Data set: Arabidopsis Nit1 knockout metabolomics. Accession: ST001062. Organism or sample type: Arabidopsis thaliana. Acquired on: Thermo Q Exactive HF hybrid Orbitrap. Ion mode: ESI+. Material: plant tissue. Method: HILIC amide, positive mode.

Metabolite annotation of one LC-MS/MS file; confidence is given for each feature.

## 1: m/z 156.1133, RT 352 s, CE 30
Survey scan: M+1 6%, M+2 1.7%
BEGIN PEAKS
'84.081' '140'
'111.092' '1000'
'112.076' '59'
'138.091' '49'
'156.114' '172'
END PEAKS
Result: C7H14N3O+; most likely C7H13N3O as [M+H]+. No structure assigned. (p = 0.71).
Peak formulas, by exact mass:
m/z 84.081 C5H10N+
m/z 111.092 C6H11N2+
m/z 112.076 C6H10NO+
m/z 156.114 precursor

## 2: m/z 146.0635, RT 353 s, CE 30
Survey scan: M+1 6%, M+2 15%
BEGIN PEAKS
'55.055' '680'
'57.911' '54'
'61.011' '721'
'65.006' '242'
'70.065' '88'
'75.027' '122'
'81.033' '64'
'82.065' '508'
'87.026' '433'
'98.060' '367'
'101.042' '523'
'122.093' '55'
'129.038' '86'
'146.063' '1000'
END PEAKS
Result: Ion formula C6H12NOS+; adduct and structure open. (p = 1.00).
Peak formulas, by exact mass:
m/z 55.055 C4H7+
m/z 61.011 C2H5S+
m/z 65.006 CH5OS+
m/z 70.065 C4H8N+
m/z 75.027 C3H7S+
m/z 81.033 C5H5O+
m/z 82.065 C5H8N+
m/z 87.026 C4H7S+
m/z 98.060 C5H8NO+
m/z 101.042 C5H9S+
m/z 129.038 C6H9OS+
m/z 146.063 precursor

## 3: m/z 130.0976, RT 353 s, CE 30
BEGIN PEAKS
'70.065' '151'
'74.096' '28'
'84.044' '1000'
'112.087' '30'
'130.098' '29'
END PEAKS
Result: Ion formula C5H12N3O+; adduct and structure open. (p = 0.98).
Candidates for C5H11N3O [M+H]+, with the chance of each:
4-guanidinobutanal, N=C(N)NCCCC=O: 0.24
2-hydroxypyrrolidine-1-carboximidamide, N=C(N)N1CCCC1O: 0.04
none of these: 0.72
Peak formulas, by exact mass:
m/z 70.065 C4H8N+
m/z 84.044 C4H6NO+
m/z 130.098 precursor

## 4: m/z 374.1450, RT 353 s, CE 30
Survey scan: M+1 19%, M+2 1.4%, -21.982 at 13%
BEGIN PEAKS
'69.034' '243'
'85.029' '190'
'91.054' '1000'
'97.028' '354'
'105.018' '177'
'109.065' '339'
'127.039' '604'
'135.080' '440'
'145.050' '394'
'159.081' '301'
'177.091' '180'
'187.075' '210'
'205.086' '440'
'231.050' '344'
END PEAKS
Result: Ion formula C16H24NO9+; adduct and structure open. (p = 0.99).
Peak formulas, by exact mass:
m/z 69.034 C4H5O+
m/z 85.029 C4H5O2+
m/z 91.054 C7H7+
m/z 97.028 C5H5O2+
m/z 105.018 C3H5O4+
m/z 109.065 C7H9O+
m/z 127.039 C6H7O3+
m/z 135.080 C9H11O+
m/z 145.050 C6H9O4+
m/z 159.081 C11H11O+
m/z 177.091 C11H13O2+
m/z 187.075 C12H11O2+
m/z 205.086 C12H13O3+
m/z 231.050 C9H11O7+

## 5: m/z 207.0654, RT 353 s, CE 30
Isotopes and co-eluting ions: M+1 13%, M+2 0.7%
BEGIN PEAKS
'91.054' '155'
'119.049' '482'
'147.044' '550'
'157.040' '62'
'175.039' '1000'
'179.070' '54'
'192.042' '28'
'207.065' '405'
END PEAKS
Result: Ion formula C11H11O4+; adduct and structure open. May be an in-source fragment. (p = 1.00).
Peak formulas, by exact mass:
m/z 91.054 C7H7+
m/z 119.049 C8H7O+
m/z 147.044 C9H7O2+
m/z 175.039 C10H7O3+
m/z 179.070 C10H11O3+
m/z 207.065 precursor

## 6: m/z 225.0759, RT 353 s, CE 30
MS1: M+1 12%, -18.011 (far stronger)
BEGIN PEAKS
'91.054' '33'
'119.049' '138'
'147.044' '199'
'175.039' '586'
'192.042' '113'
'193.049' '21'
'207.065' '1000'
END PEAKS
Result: Putatively Sinapic acid (C11H12O5, [M+H]+): COc1cc(C=CC(=O)O)cc(OC)c1O.
Peak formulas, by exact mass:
m/z 91.054 C7H7+ benzyl/tropylium
m/z 119.049 C8H7O+
m/z 147.044 C9H7O2+ coumaroyl acylium
m/z 175.039 C10H7O3+
m/z 192.042 C10H8O4+•
m/z 207.065 C11H11O4+

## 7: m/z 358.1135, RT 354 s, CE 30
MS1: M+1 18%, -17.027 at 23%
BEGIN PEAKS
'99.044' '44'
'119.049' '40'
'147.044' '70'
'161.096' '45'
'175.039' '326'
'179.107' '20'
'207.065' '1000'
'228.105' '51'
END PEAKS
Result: Ion formula C15H20NO9+; adduct and structure open. (p = 0.99).
Peak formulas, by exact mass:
m/z 99.044 C5H7O2+
m/z 147.044 C9H7O2+
m/z 161.096 C11H13O+
m/z 175.039 C10H7O3+
m/z 207.065 C11H11O4+

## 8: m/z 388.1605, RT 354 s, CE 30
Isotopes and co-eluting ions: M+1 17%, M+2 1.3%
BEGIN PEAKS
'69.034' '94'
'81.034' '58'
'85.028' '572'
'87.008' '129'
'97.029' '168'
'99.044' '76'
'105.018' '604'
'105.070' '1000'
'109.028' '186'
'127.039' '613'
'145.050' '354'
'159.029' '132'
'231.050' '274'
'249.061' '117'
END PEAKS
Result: C17H26NO9+; most likely C17H22O9 as [M+NH4]+. No structure assigned. (p = 0.99).
Candidates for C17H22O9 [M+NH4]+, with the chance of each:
O=C(O)CC(=O)OCC1OC(OCCc2ccccc2)C(O)C(O)C1O (in silico): 0.15
none of these: 0.85
Peak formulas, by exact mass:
m/z 69.034 C4H5O+
m/z 81.034 C5H5O+
m/z 85.028 C4H5O2+
m/z 87.008 C3H3O3+
m/z 97.029 C5H5O2+
m/z 99.044 C5H7O2+
m/z 105.018 C3H5O4+
m/z 105.070 C8H9+
m/z 109.028 C6H5O2+
m/z 127.039 C6H7O3+
m/z 145.050 C6H9O4+
m/z 159.029 C6H7O5+
m/z 231.050 C9H11O7+
m/z 249.061 C9H13O8+
